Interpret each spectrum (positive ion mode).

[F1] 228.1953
**++++ (over 50%)** 81.069 [C6H9+] 95.085 [C7H11+]
**+++ (20 to 50%)** 55.054 [C4H7+] 67.054 [C5H7+] 69.069 [C5H9+] 109.101 [C8H13+]
**++ (5 to 20%)** 57.033 [C3H5O+] 79.053 [C6H7+] 83.085 [C6H11+] 85.064 [C5H9O+] 91.054 [C7H7+] 93.069 [C7H9+] 105.069 [C8H9+] 111.080 [C7H11O+]
**+ (up to 5%)** 57.069 [C4H9+] 95.125 113.096 121.027 175.149 190.961
Call: Ion formula C13H26NO2+; adduct and structure open. Retention time: 110 s.

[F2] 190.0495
**++++ (over 50%)** 89.038 [C7H5+] 116.049 [C8H6N+ (loss of C2H2O3)]
**+++ (20 to 50%)** 144.043 [C9H6NO+ (loss of CH2O2)]
**++ (5 to 20%)** 63.022 [C5H3+]
Call: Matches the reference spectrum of Kynurenic acid. Formula C10H7NO3, ion [M+H]+, structure OC(=O)c1cc(=O)c2ccccc2[nH]1. Compound class: Quinolines and derivatives. Retention time: 69 s.

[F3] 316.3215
**++++ (over 50%)** 43.053 [C3H7+] 57.069 [C4H9+] 70.065 [C4H8N+]
**+++ (20 to 50%)** 44.049 [C2H6N+] 88.075 [C4H10NO+]
**++ (5 to 20%)** 41.038 [C3H5+] 42.033 [C2H4N+] 45.033 [C2H5O+] 71.085 [C5H11+] 102.091 [C5H12NO+] 106.086 [C4H12NO2+]
**+ (up to 5%)** 58.065
Call: Likely formula C19H41NO2 ([M+H]+, ion C19H42NO2+). Likely class: Organonitrogen compounds. Retention time: 106 s.
Possible structures for C19H41NO2 [M+H]+ (probability): 2-[2-hydroxyethyl(pentadecyl)amino]ethanol, CCCCCCCCCCCCCCCN(CCO)CCO 44%; 2-[2-hydroxyethyl(13-methyltetradecyl)amino]ethanol, CC(C)CCCCCCCCCCCCN(CCO)CCO 4%; none of these 52%

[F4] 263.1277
**++++ (over 50%)** 85.028 [C4H5O2+] 133.065 [C9H9O+] 142.078 [C11H10+•] 145.101 [C11H13+] 189.128 [C13H17O+ (loss of C2H2O3)]
**+++ (20 to 50%)** 43.017 [C2H3O+] 107.085 [C8H11+] 119.085 [C9H11+] 121.100 [C9H13+] 129.069 [C10H9+] 131.085 [C10H11+] 133.101 [C10H13+] 147.116 [C11H15+] 155.086 [C12H11+] 156.092 [C12H12+•] 157.100 [C12H13+] 159.081 [C11H11O+] 171.117 [C13H15+ (loss of C2H4O4)] 175.113 181.100 [C14H13+ (loss of CH6O4)] 199.112 [C14H15O+ (loss of CH2O2 + H2O)] 227.107 [C15H15O2+ (loss of 2 H2O)]
Call: Ion formula C15H19O4+; adduct and structure open. Retention time: 85 s.

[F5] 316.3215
**++++ (over 50%)** 43.054 [C3H7+] 57.070 [C4H9+] 70.065 [C4H8N+] 88.075 [C4H10NO+]
**+++ (20 to 50%)** 41.038 [C3H5+] 44.049 [C2H6N+]
**++ (5 to 20%)** 42.033 [C2H4N+] 45.033 [C2H5O+] 58.065 [C3H8N+] 71.085 [C5H11+] 102.091 [C5H12NO+] 106.086 [C4H12NO2+]
**+ (up to 5%)** 68.050 85.101
Call: Likely formula C19H41NO2 ([M+H]+, ion C19H42NO2+). Likely class: Organonitrogen compounds. Retention time: 108 s.
Possible structures for C19H41NO2 [M+H]+ (probability): 2-[2-hydroxyethyl(pentadecyl)amino]ethanol, CCCCCCCCCCCCCCCN(CCO)CCO 44%; 2-[2-hydroxyethyl(13-methyltetradecyl)amino]ethanol, CC(C)CCCCCCCCCCCCN(CCO)CCO 4%; none of these 52%

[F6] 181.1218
**++++ (over 50%)** 43.017 [C2H3O+] 57.070 [C4H9+] 83.049 [C5H7O+ (loss of C6H10O)] 97.065 [C6H9O+ (loss of C5H8O)]
**+++ (20 to 50%)** 41.038 [C3H5+] 55.053 [C4H7+] 79.053 [C6H7+] 81.033 [C5H5O+] 95.049 [C6H7O+ (loss of C5H10O)] 125.059 [C7H9O2+ (loss of C4H8)] 163.111 [C11H15O+ (loss of H2O)]
**++ (5 to 20%)** 55.018 [C3H3O+] 68.057 69.070 [C5H9+] 84.954 93.069 [C7H9+ (loss of C4H8O2)] 105.067 115.055 [C9H7+ (loss of C2H10O2)] 121.101 [C9H13+ (loss of C2H4O2)] 135.078 147.080 [C10H11O+ (loss of CH6O)] 181.124
Call: Ion formula C11H17O2+; adduct and structure open. Retention time: 86 s.

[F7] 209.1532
**++++ (over 50%)** 43.017 [C2H3O+] 55.053 [C4H7+] 83.049 [C5H7O+] 95.048 [C6H7O+] 109.065 [C7H9O+] 133.101 [C10H13+ (loss of C3H8O2)]
**+++ (20 to 50%)** 57.070 [C4H9+] 67.054 [C5H7+] 69.069 [C5H9+] 79.053 [C6H7+] 81.068 91.053 [C7H7+] 95.085 [C7H11+] 105.069 [C8H9+] 107.085 [C8H11+] 109.101 [C8H13+] 111.080 [C7H11O+ (loss of C6H10O)] 121.100 [C9H13+ (loss of C4H8O2)] 131.085 [C10H11+ (loss of C3H10O2)]
**++ (5 to 20%)** 71.048 [C4H7O+] 93.069 [C7H9+] 97.064 [C6H9O+]
Call: Ion formula C13H21O2+; adduct and structure open. Retention time: 80 s.

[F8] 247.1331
**++++ (over 50%)** 145.101 [C11H13+] 156.093 [C12H12+•] 229.130
**+++ (20 to 50%)** 41.038 [C3H5+] 45.034 [C2H5O+] 129.068 [C10H9+] 131.084 143.083 153.071 155.086 [C12H11+ (loss of C3H8O3)] 173.132 [C13H17+ (loss of C2H2O3)] 183.118
**++ (5 to 20%)** 67.052 69.034 [C4H5O+] 81.069 [C6H9+] 113.907 136.047 141.070 [C11H9+] 142.077 [C11H10+•] 157.101 [C12H13+ (loss of C3H6O3)] 159.116 [C12H15+ (loss of C3H4O3)] 168.091
Call: Likely formula C15H18O3 ([M+H]+, ion C15H19O3+). Retention time: 61 s.
Possible structures for C15H18O3 [M+H]+ (probability): Leucodin, CC1=CC(=O)C2=C(C)CCC3C(C)C(=O)OC3C12 15%; CC1=CC(=O)C2C(C)C(=O)OC2C2C(C)=CCC12 6%; none of these 79%

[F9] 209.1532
**++++ (over 50%)** 55.052 71.049 [C4H7O+] 77.038 [C6H5+] 79.017 [C5H3O+] 79.053 95.049 [C6H7O+] 95.087 105.071 [C8H9+]
**+++ (20 to 50%)** 51.022 [C4H3+] 109.063
**++ (5 to 20%)** 43.017 [C2H3O+] 91.054 [C7H7+] 105.109 139.074
**+ (up to 5%)** 77.105 79.088 109.099 109.118
Call: Likely formula C13H20O2 ([M+H]+, ion C13H21O2+). Retention time: 86 s.

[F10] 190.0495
**++++ (over 50%)** 89.038 [C7H5+] 116.049 [C8H6N+ (loss of C2H2O3)]
**+++ (20 to 50%)** 144.044 [C9H6NO+ (loss of CH2O2)]
**++ (5 to 20%)** 101.039 [C8H5+ (loss of C2H3NO3)]
**+ (up to 5%)** 63.022 [C5H3+] 89.085 90.034 [C6H4N+] 116.104
Call: Level 2: Kynurenic acid | C10H7NO3 | [M+H]+ | O=C(O)c1cc(=O)c2ccccc2[nH]1. Class: Organoheterocyclic compounds > Quinolines and derivatives. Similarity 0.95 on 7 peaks. Retention time: 72 s.

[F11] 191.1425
**++++ (over 50%)** 133.101 [C10H13+ (loss of C3H6O)] 149.133 [C11H17+ (loss of C2H2O)] 173.131 [C13H17+ (loss of H2O)] 191.143 [C13H19O+ precursor]
**+++ (20 to 50%)** 43.017 [C2H3O+] 95.086 [C7H11+ (loss of C6H8O)] 97.065 [C6H9O+ (loss of C7H10)] 105.070 [C8H9+ (loss of C5H10O)] 107.086 [C8H11+ (loss of C5H8O)] 131.086 [C10H11+ (loss of C3H8O)] 135.081 [C9H11O+ (loss of C4H8)]
**++ (5 to 20%)** 57.035 69.069 [C5H9+] 70.978 95.050 [C6H7O+ (loss of C7H12)] 109.064 [C7H9O+ (loss of C6H10)] 109.100 134.062 144.026 145.049 147.117 [C11H15+ (loss of C2H4O)] 163.113
Call: Ion formula C13H19O+; adduct and structure open. Retention time: 81 s.

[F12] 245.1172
**++++ (over 50%)** 142.078 [C11H10+•] 156.092 [C12H12+•] 157.101 [C12H13+ (loss of C3H4O3)]
**+++ (20 to 50%)** 43.017 [C2H3O+] 133.101 [C10H13+] 145.101 [C11H13+] 171.118
**++ (5 to 20%)** 85.028 [C4H5O2+] 105.069 [C8H9+] 109.063 119.085 [C9H11+] 129.069 [C10H9+] 141.070 [C11H9+] 143.083 147.116 [C11H15+ (loss of C4H2O3)] 153.069 [C12H9+ (loss of C3H8O3)] 155.085 [C12H11+ (loss of C3H6O3)] 165.068 [C13H9+ (loss of C2H8O3)] 166.077 [C13H10+•] 171.080 [C12H11O+ (loss of C3H6O2)] 181.100 [C14H13+ (loss of CH2O2 + H2O)] 212.082
Call: Ion formula C15H17O3+; adduct and structure open. Retention time: 91 s.

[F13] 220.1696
**++++ (over 50%)** 176.143 [C12H18N+ (loss of C2H4O)] 220.170 [C14H22NO+ precursor]
**++ (5 to 20%)** 118.064 [C8H8N+] 162.091 [C10H12NO+ (loss of C4H10)] 176.106 [C11H14NO+ (loss of C3H8)]
**+ (up to 5%)** 45.033 [C2H5O+] 132.081 [C9H10N+ (loss of C5H12O)] 144.079 146.096 [C10H12N+ (loss of C4H10O)] 176.192 177.114 177.146 190.122 [C12H16NO+ (loss of C2H6)]
Call: Likely formula C14H21NO ([M+H]+, ion C14H22NO+). Retention time: 84 s.
Possible structures for C14H21NO [M+H]+ (probability): 4-(4-butylphenyl)morpholine, CCCCc1ccc(N2CCOCC2)cc1 14%; 4-[4-(2-methylpropyl)phenyl]morpholine, CC(C)Cc1ccc(N2CCOCC2)cc1 5%; 4-[3-(2-methylpropyl)phenyl]morpholine, CC(C)Cc1cccc(N2CCOCC2)c1 4%; none of these 77%

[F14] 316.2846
**++++ (over 50%)** 60.044 [C2H6NO+] 256.263 [C16H34NO+ (loss of C2H4O2)] 316.285 [C18H38NO3+ precursor]
**+++ (20 to 50%)** 57.069 [C4H9+] 74.059 [C3H8NO+] 88.075 [C4H10NO+] 134.080 [C5H12NO3+]
**++ (5 to 20%)** 43.053 [C3H7+] 55.054 [C4H7+] 67.054 [C5H7+] 71.085 [C5H11+] 81.069 [C6H9+] 85.100 [C6H13+] 95.085 [C7H11+] 106.086 [C4H12NO2+] 280.263 [C18H34NO+ (loss of 2 H2O)] 298.274 [C18H36NO2+ (loss of H2O)]
**+ (up to 5%)** 56.049 60.082 [C3H10N+] 69.069 [C5H9+] 72.045 [C3H6NO+] 107.084
Call: Likely formula C18H37NO3 ([M+H]+, ion C18H38NO3+). Retention time: 99 s.

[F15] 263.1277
**++++ (over 50%)** 85.028 [C4H5O2+] 131.084 [C10H11+] 142.077 [C11H10+•] 145.100 [C11H13+] 147.116 [C11H15+] 157.100 [C12H13+] 171.116 [C13H15+ (loss of C2H4O4)] 175.111 [C12H15O+ (loss of C3H4O3)]
**+++ (20 to 50%)** 43.016 96.053 98.975 105.071 107.085 [C8H11+] 117.068 123.117 [C9H15+] 133.064 [C9H9O+] 133.101 [C10H13+] 136.027 149.095 [C10H13O+] 156.092 166.076 [C13H10+•] 189.128 [C13H17O+ (loss of C2H2O3)]
Call: Ion formula C15H19O4+; adduct and structure open. Retention time: 77 s.

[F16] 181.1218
**++++ (over 50%)** 125.060 [C7H9O2+ (loss of C4H8)] 163.111 [C11H15O+ (loss of H2O)] 181.122 [C11H17O2+ precursor]
**+++ (20 to 50%)** 43.018 [C2H3O+] 57.070 [C4H9+]
**++ (5 to 20%)** 83.048 [C5H7O+ (loss of C6H10O)] 95.048 97.064 [C6H9O+ (loss of C5H8O)] 121.100 [C9H13+ (loss of C2H4O2)]
**+ (up to 5%)** 59.048 82.072 85.064 107.085 125.114 135.117 145.030 145.100 163.038
Call: Ion formula C11H17O2+; adduct and structure open. Retention time: 86 s.

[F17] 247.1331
**++++ (over 50%)** 145.100 [C11H13+] 183.116 [C14H15+ (loss of CH2O2 + H2O)] 229.131
**+++ (20 to 50%)** 109.065 [C7H9O+] 157.100 [C12H13+ (loss of C3H6O3)] 159.114 187.111 [C13H15O+ (loss of C2H4O2)] 188.974 206.960 219.135 247.135
**++ (5 to 20%)** 95.049 [C6H7O+] 98.976 117.069 [C9H9+] 127.038 [C6H7O3+] 129.067 143.085 [C11H11+] 173.136 185.128 189.088 201.128 [C14H17O+ (loss of CH2O2)] 211.113 [C15H15O+ (loss of 2 H2O)]
Call: Ion formula C15H19O3+; adduct and structure open. Likely class: Prenol lipids. Retention time: 61 s.
Possible structures for C15H18O3 [M+H]+ (probability): 8-Epi-Xanthatine, C=C1C(=O)OC2CC(C)C(C=CC(C)=O)=CCC12 10%; C=C1C(=O)OC2C1CC=C(C)C1CC(=O)C(C)C12 3%; none of these 87%

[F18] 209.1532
**++++ (over 50%)** 43.017 [C2H3O+] 55.054 [C4H7+] 67.054 [C5H7+]
**+++ (20 to 50%)** 65.038 [C5H5+] 77.038 [C6H5+] 79.054 [C6H7+] 81.069 [C6H9+] 91.053 [C7H7+] 95.048 [C6H7O+] 105.069 [C8H9+]
**++ (5 to 20%)** 41.038 [C3H5+] 53.038 [C4H5+] 59.048 [C3H7O+] 71.048 [C4H7O+] 83.049 [C5H7O+] 93.069 [C7H9+] 94.041 109.064 [C7H9O+] 117.066 128.059
**+ (up to 5%)** 66.045 115.052
Call: Ion formula C13H21O2+; adduct and structure open. Retention time: 80 s.

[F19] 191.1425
**++++ (over 50%)** 43.017 [C2H3O+] 91.055 [C7H7+] 105.069 [C8H9+ (loss of C5H10O)] 133.101 [C10H13+ (loss of C3H6O)] 145.046
**+++ (20 to 50%)** 43.054 [C3H7+] 69.069 [C5H9+] 81.068 119.084 [C9H11+ (loss of C4H8O)] 129.069 [C10H9+ (loss of C3H10O)] 131.084
**++ (5 to 20%)** 41.038 [C3H5+] 55.016 69.033 [C4H5O+] 79.053 [C6H7+] 109.065 [C7H9O+ (loss of C6H10)] 121.101 [C9H13+ (loss of C4H6O)] 143.086 144.043 145.101 [C11H13+ (loss of C2H6O)] 158.108 [C12H14+•] 173.133 [C13H17+ (loss of H2O)]
Call: Ion formula C13H19O+; adduct and structure open. Retention time: 80 s.

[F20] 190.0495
**++++ (over 50%)** 89.038 [C7H5+] 116.049 [C8H6N+ (loss of C2H2O3)]
**++ (5 to 20%)** 72.986 144.044 [C9H6NO+ (loss of CH2O2)]
**+ (up to 5%)** 53.038 63.023 [C5H3+] 65.037 87.930 100.017
Call: [M+H]+, C10H7NO3, O=C(O)c1cc(=O)c2ccccc2[nH]1, Kynurenic acid [level 2]. Belongs to Quinolines and derivatives. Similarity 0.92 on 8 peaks. Retention time: 65 s.

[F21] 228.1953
**++++ (over 50%)** 81.069 [C6H9+] 83.085 [C6H11+] 95.085 [C7H11+] 151.148 [C11H19+ (loss of C2H7NO2)] 175.148 [C13H19+ (loss of 2 H2O + NH3)] 193.158 [C13H21O+ (loss of H2O + NH3)]
**+++ (20 to 50%)** 55.053 [C4H7+] 97.064 [C6H9O+] 97.100 [C7H13+] 109.101 [C8H13+] 111.079 121.102 [C9H13+] 123.078 123.115 [C9H15+] 129.091 [C7H13O2+ (loss of C6H13N)] 211.170 [C13H23O2+ (loss of NH3)] 228.196 [C13H26NO2+ precursor]
**++ (5 to 20%)** 85.065 [C5H9O+] 91.054 [C7H7+] 111.116 [C8H15+] 119.086 [C9H11+] 135.117 [C10H15+ (loss of C3H11NO2)]
Call: Ion formula C13H26NO2+; adduct and structure open. Likely class: Fatty Acyls. Retention time: 109 s.

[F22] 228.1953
**++++ (over 50%)** 95.085 [C7H11+] 97.101 [C7H13+] 109.100 [C8H13+] 175.148 [C13H19+ (loss of 2 H2O + NH3)] 193.158 [C13H21O+ (loss of H2O + NH3)]
**+++ (20 to 50%)** 69.069 [C5H9+] 83.085 [C6H11+] 93.069 [C7H9+] 97.064 [C6H9O+] 133.101 [C10H13+ (loss of C3H13NO2)] 228.195 [C13H26NO2+ precursor]
**++ (5 to 20%)** 67.054 [C5H7+] 81.069 [C6H9+] 85.063 [C5H9O+] 105.070 [C8H9+] 119.085 [C9H11+] 123.116 [C9H15+] 135.116 [C10H15+ (loss of C3H11NO2)] 137.095 141.089 147.115 151.147 [C11H19+ (loss of C2H7NO2)]
Call: Ion formula C13H26NO2+; adduct and structure open. Likely class: Fatty Acyls. Retention time: 110 s.

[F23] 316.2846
**++++ (over 50%)** 88.075 [C4H10NO+] 106.086 [C4H12NO2+]
**+++ (20 to 50%)** 57.070 [C4H9+] 71.085 [C5H11+] 256.263 [C16H34NO+ (loss of C2H4O2)] 316.285 [C18H38NO3+ precursor]
**++ (5 to 20%)** 43.054 [C3H7+] 60.044 [C2H6NO+] 70.065 [C4H8N+] 74.060 [C3H8NO+] 85.101 [C6H13+]
**+ (up to 5%)** 134.081 [C5H12NO3+] 298.310
Call: Likely formula C18H37NO3 ([M+H]+, ion C18H38NO3+). Retention time: 102 s.
Possible structures for C18H37NO3 [M+H]+ (probability): N,N-bis(2-hydroxyethyl)tetradecanamide, CCCCCCCCCCCCCC(=O)N(CCO)CCO 25%; none of these 75%

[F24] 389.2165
**++++ (over 50%)** 191.143 [C13H19O+] 209.153 [C13H21O2+]
**++ (5 to 20%)** 95.085 [C7H11+] 127.038 [C6H7O3+] 135.079 149.095 [C10H13O+] 163.112 [C11H15O+] 163.147 [C12H19+] 173.130 227.162 [C13H23O3+] 325.164 [C17H25O6+ (loss of C2H8O2)] 371.170 389.213 [C19H33O8+ precursor]
**+ (up to 5%)** 85.028 119.083 153.091 [C9H13O2+] 184.097 209.115 209.206 250.108 271.148 274.151
Call: Likely formula C19H32O8 ([M+H]+, ion C19H33O8+). Retention time: 82 s.

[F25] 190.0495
**++++ (over 50%)** 89.038 [C7H5+] 116.049 [C8H6N+ (loss of C2H2O3)]
**+++ (20 to 50%)** 144.044 [C9H6NO+ (loss of CH2O2)]
**++ (5 to 20%)** 63.022 [C5H3+]
**+ (up to 5%)** 89.085 90.034 [C6H4N+] 101.039 [C8H5+ (loss of C2H3NO3)] 117.033
Call: [M+H]+, C10H7NO3, O=C(O)c1cc(=O)c2ccccc2[nH]1, Kynurenic acid [level 2]. Class: Quinolines and derivatives. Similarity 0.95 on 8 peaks. Retention time: 77 s.

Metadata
Organism: Thapsia garganica
Preparation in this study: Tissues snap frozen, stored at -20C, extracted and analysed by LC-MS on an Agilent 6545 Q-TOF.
Title: Thapsia Chemical Defense
